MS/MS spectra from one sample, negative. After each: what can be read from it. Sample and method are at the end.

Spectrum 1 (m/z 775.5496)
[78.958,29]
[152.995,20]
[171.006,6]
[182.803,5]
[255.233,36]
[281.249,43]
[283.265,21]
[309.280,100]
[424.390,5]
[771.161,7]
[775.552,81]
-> Level 3: PG 36:1 | C42H81O10P | [M-H]-. Sum composition; the individual chains are not resolved. Observed at 8.6 min. Collision energy 40.
Peak assignments: m/z 152.995 C3H6O5P- | m/z 171.006 C3H8O6P- | m/z 255.233 C16H31O2- | m/z 281.249 C18H33O2- | m/z 283.265 C18H35O2- | m/z 309.280 C20H37O2- | m/z 775.552 precursor

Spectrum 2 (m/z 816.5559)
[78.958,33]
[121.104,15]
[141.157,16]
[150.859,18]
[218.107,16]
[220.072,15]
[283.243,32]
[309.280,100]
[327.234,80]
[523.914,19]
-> Ion C47H79NO8P-, likely [M-H]- of C47H80NO8P; structure open. Likely class: Glycerophospholipids. Confidence 0.96. Observed at 8.5 min. Collision energy 40.
Peak assignments: m/z 283.243 C21H31- | m/z 309.280 C20H37O2- | m/z 327.234 C22H31O2-

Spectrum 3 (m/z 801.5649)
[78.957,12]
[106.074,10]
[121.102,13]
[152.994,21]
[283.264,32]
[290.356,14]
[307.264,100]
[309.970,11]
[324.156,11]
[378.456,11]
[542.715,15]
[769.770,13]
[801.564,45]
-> Lipid: PG 18:0_20:2 (C44H83O10P, [M-H]-). Observed at 9.2 min. Collision energy 40.
Peak assignments: m/z 121.102 C9H13- | m/z 283.264 C18H35O2- | m/z 307.264 C20H35O2- | m/z 801.564 precursor

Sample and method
Sample origin: Mus musculus
Mass spectrometer: Thermo Q Exactive Plus Orbitrap
Material: heart
Method: negative ion mode, reversed phase C18
Treatment: transverse aortic constriction
Time: 8 weeks post-surgery
Genotype: Fgf21 floxed control (wild type)
Sample metadata: surgery: TAC
Data set: Lipidomic signatures of hepato-cardiac FGF21 signaling in pressure overload- induced cardiac hypertrophy
Accession: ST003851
